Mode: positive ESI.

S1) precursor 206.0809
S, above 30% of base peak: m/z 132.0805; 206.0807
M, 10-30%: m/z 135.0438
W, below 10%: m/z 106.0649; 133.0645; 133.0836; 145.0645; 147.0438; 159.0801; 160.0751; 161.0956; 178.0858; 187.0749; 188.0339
Composition C11H12NO3+; not identified further. It comes off at 3.8 min.
Peak assignments: m/z 106.0649 C7H8N+ | m/z 132.0805 C9H10N+ (C2H2O3 lost) | m/z 133.0645 C9H9O+ (C2H3NO2 lost) | m/z 135.0438 C8H7O2+ (C3H5NO lost) | m/z 145.0645 C10H9O+ (CH3NO2 lost) | m/z 147.0438 C9H7O2+ (C2H5NO lost) | m/z 160.0751 C10H10NO+ (CH2O2 lost) | m/z 178.0858 C10H12NO2+ (CO lost) | m/z 206.0807 C11H12NO3+ precursor

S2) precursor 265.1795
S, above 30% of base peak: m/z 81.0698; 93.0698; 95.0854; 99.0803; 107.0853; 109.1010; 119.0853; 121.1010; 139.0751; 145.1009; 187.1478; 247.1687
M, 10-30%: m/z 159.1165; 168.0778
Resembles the [M+H]+ spectrum of 7-methylidene-10-oxo-4-propan-2-ylundec-5-enoic acid (C=C(C=CC(CCC(=O)O)C(C)C)CCC(C)=O, m/z 253.1798); the precursor differs by +C. So [M+H]+ of C16H24O3. The formula is firmer than the structure. It comes off at 4.0 min.
Peak assignments: m/z 81.0698 C6H9+ | m/z 93.0698 C7H9+ | m/z 95.0854 C7H11+ | m/z 107.0853 C8H11+ | m/z 109.1010 C8H13+ | m/z 119.0853 C9H11+ | m/z 139.0751 C8H11O2+ | m/z 145.1009 C11H13+ | m/z 159.1165 C12H15+ | m/z 187.1478 C14H19+ (C2H6O3 lost) | m/z 247.1687 C16H23O2+ (H2O lost)

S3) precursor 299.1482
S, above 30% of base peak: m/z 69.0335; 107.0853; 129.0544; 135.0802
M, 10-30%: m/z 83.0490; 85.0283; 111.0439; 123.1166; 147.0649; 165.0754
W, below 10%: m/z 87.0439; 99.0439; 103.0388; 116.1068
Likely formula C15H22O6 ([M+H]+, ion C15H23O6+). It comes off at 3.3 min.
Candidates for C15H22O6 [M+H]+, with the chance of each: Cc1ccc(C2OCC(O)C(C(O)C(O)CO)O2)cc1C: 0.14 | Cc1ccc(C2OC(CO)C(O)C(C(O)CO)O2)cc1C: 0.11 | Cc1ccc(C2OCC(O)C(C(O)C(O)CO)O2)c(C)c1: 0.05 | something else: 0.70
Peak assignments: m/z 69.0335 C4H5O+ | m/z 83.0490 C5H7O+ | m/z 85.0283 C4H5O2+ | m/z 87.0439 C4H7O2+ | m/z 99.0439 C5H7O2+ | m/z 103.0388 C4H7O3+ | m/z 107.0853 C8H11+ | m/z 111.0439 C6H7O2+ | m/z 123.1166 C9H15+ | m/z 129.0544 C6H9O3+ | m/z 135.0802 C9H11O+ | m/z 147.0649 C6H11O4+ | m/z 165.0754 C6H13O5+

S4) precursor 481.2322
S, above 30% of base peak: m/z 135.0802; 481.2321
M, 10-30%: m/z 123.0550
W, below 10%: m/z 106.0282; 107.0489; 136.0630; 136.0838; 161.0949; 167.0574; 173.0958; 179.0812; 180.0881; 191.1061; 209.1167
Composition C27H33N2O6+; not identified further. Class: Benzene and substituted derivatives. It comes off at 3.8 min.
Peak assignments: m/z 107.0489 C7H7O+ | m/z 123.0550 C6H7N2O+ | m/z 135.0802 C9H11O+ | m/z 136.0630 C7H8N2O+• | m/z 173.0958 C12H13O+ | m/z 179.0812 C9H11N2O2+ | m/z 191.1061 C12H15O2+ | m/z 209.1167 C12H17O3+ | m/z 481.2321 C27H33N2O6+ precursor

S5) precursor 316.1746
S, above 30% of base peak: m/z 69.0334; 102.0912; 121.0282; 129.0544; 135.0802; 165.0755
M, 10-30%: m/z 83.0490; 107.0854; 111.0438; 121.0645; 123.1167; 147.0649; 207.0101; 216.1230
Composition C15H26NO6+; not identified further. It comes off at 3.3 min.
Peak assignments: m/z 69.0334 C4H5O+ | m/z 83.0490 C5H7O+ | m/z 107.0854 C8H11+ | m/z 111.0438 C6H7O2+ | m/z 121.0282 C7H5O2+ | m/z 121.0645 C8H9O+ | m/z 123.1167 C9H15+ | m/z 129.0544 C6H9O3+ | m/z 135.0802 C9H11O+ | m/z 147.0649 C6H11O4+ | m/z 165.0755 C6H13O5+ | m/z 216.1230 C10H18NO4+

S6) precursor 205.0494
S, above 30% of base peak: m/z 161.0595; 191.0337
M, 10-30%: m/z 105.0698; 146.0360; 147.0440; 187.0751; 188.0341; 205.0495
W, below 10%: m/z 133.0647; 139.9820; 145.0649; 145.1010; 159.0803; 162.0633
Best ion formula, uncertain: C11H9O4+. It comes off at 4.0 min.
Peak assignments: m/z 105.0698 C8H9+ (C3O4 lost) | m/z 133.0647 C9H9O+ (C2O3 lost) | m/z 146.0360 C9H6O2+• | m/z 147.0440 C9H7O2+ (C2H2O2 lost) | m/z 161.0595 C10H9O2+ (CO2 lost) | m/z 191.0337 C10H7O4+ (CH2 lost) | m/z 205.0495 C11H9O4+ precursor

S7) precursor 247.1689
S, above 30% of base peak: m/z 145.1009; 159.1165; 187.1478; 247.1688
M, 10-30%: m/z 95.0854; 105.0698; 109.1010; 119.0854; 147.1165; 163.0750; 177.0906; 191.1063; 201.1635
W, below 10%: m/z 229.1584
Composition C16H23O2+; not identified further. It comes off at 4.1 min.
Peak assignments: m/z 95.0854 C7H11+ | m/z 105.0698 C8H9+ | m/z 109.1010 C8H13+ | m/z 119.0854 C9H11+ | m/z 145.1009 C11H13+ | m/z 147.1165 C11H15+ | m/z 159.1165 C12H15+ (C4H8O2 lost) | m/z 163.0750 C10H11O2+ (C6H12 lost) | m/z 177.0906 C11H13O2+ (C5H10 lost) | m/z 187.1478 C14H19+ (C2H4O2 lost) | m/z 191.1063 C12H15O2+ (C4H8 lost) | m/z 201.1635 C15H21+ (CH2O2 lost) | m/z 229.1584 C16H21O+ (H2O lost) | m/z 247.1688 C16H23O2+ precursor

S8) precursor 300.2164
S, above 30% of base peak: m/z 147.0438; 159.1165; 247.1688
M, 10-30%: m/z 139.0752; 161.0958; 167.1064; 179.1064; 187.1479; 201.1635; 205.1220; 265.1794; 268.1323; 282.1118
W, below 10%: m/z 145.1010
Likely formula C16H26O4 ([M+NH4]+, ion C16H30NO4+). It comes off at 4.1 min.
Candidates for C16H26O4 [M+NH4]+, with the chance of each: CC12CCC3C(C)(C)C(O)CC(O)C3(C)C1CC(=O)O2: 0.11 | CC12CC(O)C3C(C)(C)C(O)CCC3(C)C1CC(=O)O2: 0.06 | something else: 0.83
Peak assignments: m/z 139.0752 C8H11O2+ | m/z 145.1010 C11H13+ | m/z 147.0438 C9H7O2+ | m/z 159.1165 C12H15+ | m/z 161.0958 C11H13O+ | m/z 167.1064 C10H15O2+ | m/z 187.1479 C14H19+ | m/z 201.1635 C15H21+ (CH9NO4 lost) | m/z 205.1220 C13H17O2+ (C3H13NO2 lost) | m/z 247.1688 C16H23O2+ (2 H2O + NH3 lost) | m/z 265.1794 C16H25O3+ (H2O + NH3 lost)

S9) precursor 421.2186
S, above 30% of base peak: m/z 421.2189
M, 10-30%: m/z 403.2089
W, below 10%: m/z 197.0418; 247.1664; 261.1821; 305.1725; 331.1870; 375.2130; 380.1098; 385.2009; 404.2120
Likely formula C21H34O7 ([M+Na]+, ion C21H34NaO7+). It comes off at 3.5 min.
Peak assignments: m/z 197.0418 C7H10NaO5+ | m/z 247.1664 C14H24NaO2+ | m/z 261.1821 C15H26NaO2+ | m/z 331.1870 C18H28NaO4+ (C3H6O3 lost) | m/z 375.2130 C20H32NaO5+ (CH2O2 lost) | m/z 403.2089 C21H32NaO6+ (H2O lost) | m/z 421.2189 C21H34NaO7+ precursor

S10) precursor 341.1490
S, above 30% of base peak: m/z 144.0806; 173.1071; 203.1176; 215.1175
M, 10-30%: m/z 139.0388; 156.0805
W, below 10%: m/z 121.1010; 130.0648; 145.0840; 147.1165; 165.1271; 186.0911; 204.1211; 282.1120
Likely formula C19H20N2O4 ([M+H]+, ion C19H21N2O4+). Class: Indoles and derivatives. It comes off at 4.1 min.
Peak assignments: m/z 130.0648 C9H8N+ | m/z 139.0388 C7H7O3+ | m/z 144.0806 C10H10N+ | m/z 147.1165 C11H15+ | m/z 156.0805 C11H10N+ | m/z 165.1271 C11H17O+ | m/z 173.1071 C11H13N2+ | m/z 186.0911 C12H12NO+ | m/z 203.1176 C12H15N2O+ | m/z 215.1175 C13H15N2O+ | m/z 282.1120 C17H16NO3+ (C2H5NO lost)

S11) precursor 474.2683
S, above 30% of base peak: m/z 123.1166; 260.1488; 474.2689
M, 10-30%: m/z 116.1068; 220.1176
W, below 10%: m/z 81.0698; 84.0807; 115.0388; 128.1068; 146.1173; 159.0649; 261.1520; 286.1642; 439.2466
Likely formula C23H39NO9 ([M+H]+, ion C23H40NO9+). Class: Carboxylic acids and derivatives. It comes off at 3.7 min.
Candidates for C23H39NO9 [M+H]+, with the chance of each: COC(=O)CCC(=O)OCCOCCN1C(C)(C)CC(OC(=O)CCC(=O)OC)CC1(C)C (in silico): 0.22 | something else: 0.78
Peak assignments: m/z 81.0698 C6H9+ | m/z 84.0807 C5H10N+ | m/z 115.0388 C5H7O3+ | m/z 116.1068 C6H14NO+ | m/z 123.1166 C9H15+ | m/z 128.1068 C7H14NO+ | m/z 146.1173 C7H16NO2+ | m/z 159.0649 C7H11O4+ | m/z 220.1176 C9H18NO5+ | m/z 260.1488 C12H22NO5+ | m/z 286.1642 C14H24NO5+ | m/z 474.2689 C23H40NO9+ precursor

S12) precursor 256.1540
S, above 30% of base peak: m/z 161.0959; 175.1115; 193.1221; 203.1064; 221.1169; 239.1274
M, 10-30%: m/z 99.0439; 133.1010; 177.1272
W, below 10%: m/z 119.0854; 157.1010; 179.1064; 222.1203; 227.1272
Level 3: related to the [M+NH4]+ ion of Ambrosic acid, C=C(C(=O)O)C1CC2(C)C(=O)CCC23OC1CC3C, with -C2H2 (-26.0157 Da). So [M+NH4]+ of C13H18O4. The scaffold is a hypothesis. It comes off at 4.0 min.
Peak assignments: m/z 99.0439 C5H7O2+ | m/z 119.0854 C9H11+ | m/z 133.1010 C10H13+ | m/z 157.1010 C12H13+ (CH9NO4 lost) | m/z 161.0959 C11H13O+ (C2H9NO3 lost) | m/z 175.1115 C12H15O+ (CH7NO3 lost) | m/z 177.1272 C12H17O+ (CH5NO3 lost) | m/z 193.1221 C12H17O2+ (CH5NO2 lost) | m/z 203.1064 C13H15O2+ (2 H2O + NH3 lost) | m/z 221.1169 C13H17O3+ (H2O + NH3 lost) | m/z 239.1274 C13H19O4+ (NH3 lost)

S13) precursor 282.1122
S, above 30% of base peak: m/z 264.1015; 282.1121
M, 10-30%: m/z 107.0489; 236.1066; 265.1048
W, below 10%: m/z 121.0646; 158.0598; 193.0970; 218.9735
Likely formula C17H15NO3 ([M+H]+, ion C17H16NO3+). It comes off at 4.0 min.
Peak assignments: m/z 107.0489 C7H7O+ | m/z 121.0646 C8H9O+ | m/z 158.0598 C10H8NO+ | m/z 236.1066 C16H14NO+ (CH2O2 lost) | m/z 264.1015 C17H14NO2+ (H2O lost) | m/z 282.1121 C17H16NO3+ precursor

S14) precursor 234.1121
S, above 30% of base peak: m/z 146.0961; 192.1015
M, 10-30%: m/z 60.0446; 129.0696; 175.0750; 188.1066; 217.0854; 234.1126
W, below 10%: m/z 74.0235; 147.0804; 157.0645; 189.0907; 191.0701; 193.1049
Likely formula C13H15NO3 ([M+H]+, ion C13H16NO3+). Class: Carboxylic acids and derivatives. It comes off at 3.6 min.
Peak assignments: m/z 60.0446 C2H6NO+ | m/z 74.0235 C2H4NO2+ | m/z 129.0696 C10H9+ | m/z 146.0961 C10H12N+ (C3H4O3 lost) | m/z 147.0804 C10H11O+ (C3H5NO2 lost) | m/z 157.0645 C11H9O+ (C2H7NO2 lost) | m/z 175.0750 C11H11O2+ (C2H5NO lost) | m/z 188.1066 C12H14NO+ (CH2O2 lost) | m/z 189.0907 C12H13O2+ (CH3NO lost) | m/z 191.0701 C11H11O3+ (C2H5N lost) | m/z 192.1015 C11H14NO2+ (C2H2O lost) | m/z 217.0854 C13H13O3+ (NH3 lost) | m/z 234.1126 C13H16NO3+ precursor

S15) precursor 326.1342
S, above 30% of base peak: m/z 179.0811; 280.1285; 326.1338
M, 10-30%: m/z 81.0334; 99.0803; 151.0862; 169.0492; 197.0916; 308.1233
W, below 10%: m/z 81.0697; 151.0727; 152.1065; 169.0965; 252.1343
Likely formula C14H19N3O6 ([M+H]+, ion C14H20N3O6+). Class: Carboxylic acids and derivatives. It comes off at 3.4 min.
Peak assignments: m/z 81.0334 C5H5O+ | m/z 81.0697 C6H9+ | m/z 99.0803 C6H11O+ | m/z 151.0862 C8H11N2O+ | m/z 152.1065 C9H14NO+ | m/z 169.0492 C8H9O4+ | m/z 169.0965 C8H13N2O2+ | m/z 179.0811 C9H11N2O2+ | m/z 197.0916 C9H13N2O3+ | m/z 252.1343 C12H18N3O3+ (C2H2O3 lost) | m/z 280.1285 C13H18N3O4+ (CH2O2 lost) | m/z 308.1233 C14H18N3O5+ (H2O lost) | m/z 326.1338 C14H20N3O6+ precursor

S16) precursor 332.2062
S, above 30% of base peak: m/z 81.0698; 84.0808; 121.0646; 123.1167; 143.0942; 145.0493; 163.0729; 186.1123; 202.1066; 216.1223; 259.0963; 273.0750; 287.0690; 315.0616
Composition C16H30NO6+; not identified further. Another ion of the same compound would help confirm this. It comes off at 3.7 min.
Peak assignments: m/z 81.0698 C6H9+ | m/z 84.0808 C5H10N+ | m/z 121.0646 C8H9O+ | m/z 123.1167 C9H15+ | m/z 145.0493 C6H9O4+ | m/z 186.1123 C9H16NO3+ | m/z 202.1066 C9H16NO4+ | m/z 216.1223 C10H18NO4+

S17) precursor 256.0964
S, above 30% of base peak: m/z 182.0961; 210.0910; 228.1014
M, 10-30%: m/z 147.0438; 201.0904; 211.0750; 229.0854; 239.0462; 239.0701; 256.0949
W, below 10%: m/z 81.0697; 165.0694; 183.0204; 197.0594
Composition C15H14NO3+; not identified further. It comes off at 3.9 min.
Peak assignments: m/z 81.0697 C6H9+ | m/z 147.0438 C9H7O2+ | m/z 165.0694 C13H9+ (C2H5NO3 lost) | m/z 182.0961 C13H12N+ (C2H2O3 lost) | m/z 197.0594 C13H9O2+ (C2H5NO lost) | m/z 201.0904 C13H13O2+ (C2HNO lost) | m/z 210.0910 C14H12NO+ (CH2O2 lost) | m/z 211.0750 C14H11O2+ (CH3NO lost) | m/z 228.1014 C14H14NO2+ (CO lost) | m/z 229.0854 C14H13O3+ (HCN lost) | m/z 239.0701 C15H11O3+ (NH3 lost) | m/z 256.0949 C15H14NO3+ precursor

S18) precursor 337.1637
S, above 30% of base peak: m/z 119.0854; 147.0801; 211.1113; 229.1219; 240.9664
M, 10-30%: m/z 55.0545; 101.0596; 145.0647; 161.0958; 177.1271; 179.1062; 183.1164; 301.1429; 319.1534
Likely formula C18H24O6 ([M+H]+, ion C18H25O6+). It comes off at 4.1 min.
Candidates for C18H24O6 [M+H]+, with the chance of each: Dihydrotetrodecamycin, CC1OC(=O)C2=C1OC1C(O)C3(O)CCCCC3C(C)(C2=O)C1C: 0.25 | something else: 0.75
Peak assignments: m/z 55.0545 C4H7+ | m/z 101.0596 C5H9O2+ | m/z 119.0854 C9H11+ | m/z 145.0647 C10H9O+ | m/z 147.0801 C10H11O+ | m/z 161.0958 C11H13O+ | m/z 177.1271 C12H17O+ | m/z 179.1062 C11H15O2+ | m/z 183.1164 C14H15+ | m/z 211.1113 C15H15O+ | m/z 229.1219 C15H17O2+ | m/z 301.1429 C18H21O4+ (2 H2O lost) | m/z 319.1534 C18H23O5+ (H2O lost)

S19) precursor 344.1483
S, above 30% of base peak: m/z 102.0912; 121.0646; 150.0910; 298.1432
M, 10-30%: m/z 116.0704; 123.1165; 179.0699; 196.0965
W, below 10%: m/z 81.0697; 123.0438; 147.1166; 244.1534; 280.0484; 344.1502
Likely formula C19H21NO5 ([M+H]+, ion C19H22NO5+). It comes off at 3.5 min.
Candidates for C19H21NO5 [M+H]+, with the chance of each: COc1ccc(CC(NC(=O)CCc2ccc(O)cc2)C(=O)O)cc1: 0.10 | COc1ccc(CC(=O)NC(Cc2ccc(OC)cc2)C(=O)O)cc1 (in silico): 0.05 | something else: 0.85
Peak assignments: m/z 81.0697 C6H9+ | m/z 102.0912 C5H12NO+ | m/z 116.0704 C5H10NO2+ | m/z 121.0646 C8H9O+ | m/z 123.0438 C7H7O2+ | m/z 123.1165 C9H15+ | m/z 147.1166 C11H15+ | m/z 150.0910 C9H12NO+ | m/z 179.0699 C10H11O3+ | m/z 196.0965 C10H14NO3+ | m/z 298.1432 C18H20NO3+ (CH2O2 lost) | m/z 344.1502 C19H22NO5+ precursor

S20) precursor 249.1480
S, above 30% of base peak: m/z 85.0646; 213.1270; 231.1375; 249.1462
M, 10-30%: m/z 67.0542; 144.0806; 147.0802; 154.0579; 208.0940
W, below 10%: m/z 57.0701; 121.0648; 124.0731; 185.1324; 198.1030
Composition C15H21O3+; not identified further. It comes off at 3.7 min.
Peak assignments: m/z 57.0701 C4H9+ | m/z 67.0542 C5H7+ | m/z 85.0646 C5H9O+ | m/z 121.0648 C8H9O+ | m/z 147.0802 C10H11O+ | m/z 185.1324 C14H17+ (CH2O2 + H2O lost) | m/z 213.1270 C15H17O+ (2 H2O lost) | m/z 231.1375 C15H19O2+ (H2O lost) | m/z 249.1462 C15H21O3+ precursor

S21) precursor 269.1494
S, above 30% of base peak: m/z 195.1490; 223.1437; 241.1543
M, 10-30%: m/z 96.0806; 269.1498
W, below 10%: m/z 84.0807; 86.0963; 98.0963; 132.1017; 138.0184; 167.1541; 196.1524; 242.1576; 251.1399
Composition C13H21N2O4+; not identified further. It comes off at 4.0 min.
Peak assignments: m/z 84.0807 C5H10N+ | m/z 86.0963 C5H12N+ | m/z 96.0806 C6H10N+ | m/z 98.0963 C6H12N+ | m/z 138.0184 C6H4NO3+ | m/z 167.1541 C10H19N2+ | m/z 195.1490 C11H19N2O+ (C2H2O3 lost) | m/z 223.1437 C12H19N2O2+ (CH2O2 lost) | m/z 241.1543 C12H21N2O3+ (CO lost) | m/z 269.1498 C13H21N2O4+ precursor

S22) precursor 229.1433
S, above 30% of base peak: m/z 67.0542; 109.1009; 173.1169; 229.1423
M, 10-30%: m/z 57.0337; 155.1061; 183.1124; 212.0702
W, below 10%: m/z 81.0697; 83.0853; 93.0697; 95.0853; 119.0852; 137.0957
Likely formula C12H20O4 ([M+H]+, ion C12H21O4+). It comes off at 3.4 min.
Peak assignments: m/z 57.0337 C3H5O+ | m/z 67.0542 C5H7+ | m/z 81.0697 C6H9+ | m/z 83.0853 C6H11+ | m/z 93.0697 C7H9+ | m/z 95.0853 C7H11+ | m/z 109.1009 C8H13+ | m/z 119.0852 C9H11+ | m/z 137.0957 C9H13O+ (C3H8O3 lost) | m/z 155.1061 C9H15O2+ (C3H6O2 lost) | m/z 173.1169 C9H17O3+ (C3H4O lost) | m/z 229.1423 C12H21O4+ precursor

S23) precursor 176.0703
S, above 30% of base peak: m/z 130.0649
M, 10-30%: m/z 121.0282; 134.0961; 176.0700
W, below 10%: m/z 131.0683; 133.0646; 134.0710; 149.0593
Composition C10H10NO2+; not identified further. Class: Indoles and derivatives. It comes off at 3.4 min.
Peak assignments: m/z 121.0282 C7H5O2+ (C3H5N lost) | m/z 130.0649 C9H8N+ (CH2O2 lost) | m/z 176.0700 C10H10NO2+ precursor

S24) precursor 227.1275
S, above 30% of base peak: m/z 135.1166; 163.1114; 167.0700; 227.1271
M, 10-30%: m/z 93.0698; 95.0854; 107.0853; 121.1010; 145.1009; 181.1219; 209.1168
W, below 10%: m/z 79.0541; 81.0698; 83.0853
Composition C12H19O4+; not identified further. It comes off at 4.1 min.
Peak assignments: m/z 79.0541 C6H7+ | m/z 81.0698 C6H9+ | m/z 83.0853 C6H11+ | m/z 93.0698 C7H9+ | m/z 95.0854 C7H11+ | m/z 107.0853 C8H11+ | m/z 135.1166 C10H15+ (C2H4O4 lost) | m/z 145.1009 C11H13+ (CH6O4 lost) | m/z 163.1114 C11H15O+ (CH2O2 + H2O lost) | m/z 167.0700 C9H11O3+ (C3H8O lost) | m/z 181.1219 C11H17O2+ (CH2O2 lost) | m/z 209.1168 C12H17O3+ (H2O lost) | m/z 227.1271 C12H19O4+ precursor

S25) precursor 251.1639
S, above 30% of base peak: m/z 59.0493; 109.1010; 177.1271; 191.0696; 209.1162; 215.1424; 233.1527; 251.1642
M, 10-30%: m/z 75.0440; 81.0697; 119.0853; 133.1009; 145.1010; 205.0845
Composition C15H23O3+; not identified further. It comes off at 3.4 min.
Peak assignments: m/z 59.0493 C3H7O+ | m/z 75.0440 C3H7O2+ | m/z 81.0697 C6H9+ | m/z 109.1010 C8H13+ | m/z 119.0853 C9H11+ | m/z 133.1009 C10H13+ | m/z 145.1010 C11H13+ | m/z 177.1271 C12H17O+ (C3H6O2 lost) | m/z 209.1162 C12H17O3+ (C3H6 lost) | m/z 215.1424 C15H19O+ (2 H2O lost) | m/z 233.1527 C15H21O2+ (H2O lost) | m/z 251.1642 C15H23O3+ precursor

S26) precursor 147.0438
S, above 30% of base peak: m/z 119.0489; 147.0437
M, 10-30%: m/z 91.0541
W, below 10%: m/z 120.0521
Composition C9H7O2+; not identified further. It comes off at 3.9 min.
Peak assignments: m/z 91.0541 C7H7+ (C2O2 lost) | m/z 119.0489 C8H7O+ (CO lost) | m/z 147.0437 C9H7O2+ precursor

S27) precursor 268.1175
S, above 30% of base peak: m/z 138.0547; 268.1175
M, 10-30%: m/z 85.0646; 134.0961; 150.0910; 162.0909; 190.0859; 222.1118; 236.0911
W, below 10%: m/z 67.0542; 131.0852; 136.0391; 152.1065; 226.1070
Best ion formula, uncertain: C13H18NO5+. It comes off at 3.8 min.
Peak assignments: m/z 67.0542 C5H7+ | m/z 85.0646 C5H9O+ | m/z 131.0852 C10H11+ | m/z 134.0961 C9H12N+ | m/z 136.0391 C7H6NO2+ | m/z 138.0547 C7H8NO2+ | m/z 150.0910 C9H12NO+ | m/z 152.1065 C9H14NO+ | m/z 162.0909 C10H12NO+ | m/z 190.0859 C11H12NO2+ (C2H6O3 lost) | m/z 222.1118 C12H16NO3+ (CH2O2 lost) | m/z 226.1070 C11H16NO4+ (C2H2O lost) | m/z 236.0911 C12H14NO4+ (CH4O lost) | m/z 268.1175 C13H18NO5+ precursor

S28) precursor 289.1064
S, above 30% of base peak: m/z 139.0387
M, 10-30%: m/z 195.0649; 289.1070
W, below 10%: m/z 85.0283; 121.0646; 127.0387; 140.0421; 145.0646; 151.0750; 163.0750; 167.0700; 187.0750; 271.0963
Likely formula C16H16O5 ([M+H]+, ion C16H17O5+). It comes off at 3.6 min.
Peak assignments: m/z 85.0283 C4H5O2+ | m/z 121.0646 C8H9O+ | m/z 127.0387 C6H7O3+ | m/z 139.0387 C7H7O3+ | m/z 145.0646 C10H9O+ | m/z 151.0750 C9H11O2+ | m/z 163.0750 C10H11O2+ | m/z 167.0700 C9H11O3+ | m/z 187.0750 C12H11O2+ | m/z 195.0649 C10H11O4+ (C6H6O lost) | m/z 271.0963 C16H15O4+ (H2O lost) | m/z 289.1070 C16H17O5+ precursor

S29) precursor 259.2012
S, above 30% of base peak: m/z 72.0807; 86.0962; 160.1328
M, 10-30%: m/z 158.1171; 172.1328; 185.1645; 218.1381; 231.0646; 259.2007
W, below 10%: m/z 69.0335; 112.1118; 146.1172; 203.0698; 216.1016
Likely formula C13H26N2O3 ([M+H]+, ion C13H27N2O3+). Class: Carboxylic acids and derivatives. It comes off at 3.5 min.
Candidates for C13H26N2O3 [M+H]+, with the chance of each: CCOC(=O)C(NC(=O)C(N)C(C)C)C(C)CC (in silico): 0.13 | something else: 0.87
Peak assignments: m/z 69.0335 C4H5O+ | m/z 72.0807 C4H10N+ | m/z 86.0962 C5H12N+ | m/z 112.1118 C7H14N+ | m/z 146.1172 C7H16NO2+ | m/z 158.1171 C8H16NO2+ | m/z 160.1328 C8H18NO2+ (C5H9NO lost) | m/z 172.1328 C9H18NO2+ (C4H9NO lost) | m/z 185.1645 C10H21N2O+ (C3H6O2 lost) | m/z 259.2007 C13H27N2O3+ precursor

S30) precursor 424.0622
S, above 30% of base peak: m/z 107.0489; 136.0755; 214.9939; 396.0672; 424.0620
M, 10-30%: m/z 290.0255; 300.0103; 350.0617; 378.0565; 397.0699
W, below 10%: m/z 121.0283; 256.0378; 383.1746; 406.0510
Likely formula C17H17N3O6S2 ([M+H]+, ion C17H18N3O6S2+). It comes off at 3.8 min.
Peak assignments: m/z 107.0489 C7H7O+ | m/z 121.0283 C7H5O2+ | m/z 136.0755 C8H10NO+ | m/z 256.0378 C9H10N3O4S+ | m/z 290.0255 C9H12N3O4S2+ | m/z 300.0103 C10H10N3O4S2+ | m/z 350.0617 C15H16N3O3S2+ (C2H2O3 lost) | m/z 378.0565 C16H16N3O4S2+ (CH2O2 lost) | m/z 396.0672 C16H18N3O5S2+ (CO lost) | m/z 406.0510 C17H16N3O5S2+ (H2O lost) | m/z 424.0620 C17H18N3O6S2+ precursor

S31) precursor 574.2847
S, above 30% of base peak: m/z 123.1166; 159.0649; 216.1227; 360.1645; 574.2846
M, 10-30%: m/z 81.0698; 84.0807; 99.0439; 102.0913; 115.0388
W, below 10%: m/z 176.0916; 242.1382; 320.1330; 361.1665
Best ion formula, uncertain: C27H44NO12+. It comes off at 4.0 min.
Peak assignments: m/z 81.0698 C6H9+ | m/z 84.0807 C5H10N+ | m/z 99.0439 C5H7O2+ | m/z 102.0913 C5H12NO+ | m/z 115.0388 C5H7O3+ | m/z 123.1166 C9H15+ | m/z 159.0649 C7H11O4+ | m/z 176.0916 C7H14NO4+ | m/z 216.1227 C10H18NO4+ | m/z 242.1382 C12H20NO4+ | m/z 320.1330 C13H22NO8+ | m/z 360.1645 C16H26NO8+ | m/z 574.2846 C27H44NO12+ precursor

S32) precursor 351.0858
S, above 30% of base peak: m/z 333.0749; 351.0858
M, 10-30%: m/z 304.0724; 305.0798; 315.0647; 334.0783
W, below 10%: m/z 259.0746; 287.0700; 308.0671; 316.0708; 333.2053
Composition C20H15O6+; not identified further. It comes off at 3.8 min.
Peak assignments: m/z 287.0700 C19H11O3+ (CH2O2 + H2O lost) | m/z 304.0724 C19H12O4+• | m/z 305.0798 C19H13O4+ (CH2O2 lost) | m/z 315.0647 C20H11O4+ (2 H2O lost) | m/z 333.0749 C20H13O5+ (H2O lost) | m/z 351.0858 C20H15O6+ precursor

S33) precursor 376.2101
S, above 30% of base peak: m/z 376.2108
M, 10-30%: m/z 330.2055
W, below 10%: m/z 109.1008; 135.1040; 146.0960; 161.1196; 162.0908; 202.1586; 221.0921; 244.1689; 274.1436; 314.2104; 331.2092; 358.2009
Best ion formula, uncertain: C21H30NO5+. It comes off at 3.6 min.
Candidates for C21H29NO5 [M+H]+, with the chance of each: CCC1C2C(CCCN3C(C4CCC(=O)O4)CCC23)OC12C=C(C)C(=O)O2: 0.20 | something else: 0.80
Peak assignments: m/z 109.1008 C8H13+ | m/z 146.0960 C10H12N+ | m/z 161.1196 C11H15N+• | m/z 162.0908 C10H12NO+ | m/z 202.1586 C14H20N+ | m/z 244.1689 C16H22NO+ | m/z 274.1436 C16H20NO3+ | m/z 314.2104 C20H28NO2+ (CH2O3 lost) | m/z 330.2055 C20H28NO3+ (CH2O2 lost) | m/z 358.2009 C21H28NO4+ (H2O lost) | m/z 376.2108 C21H30NO5+ precursor

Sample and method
Organism: Alternaria
Instrument: Q Exactive
Study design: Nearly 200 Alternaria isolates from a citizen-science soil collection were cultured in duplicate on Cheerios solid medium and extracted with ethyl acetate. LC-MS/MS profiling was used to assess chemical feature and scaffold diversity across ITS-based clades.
Material: fungal culture extract
Method: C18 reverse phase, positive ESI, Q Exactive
Time: 3 weeks
Extract: ethyl acetate
Data set: Chemical and Genetic Fungal Diversity
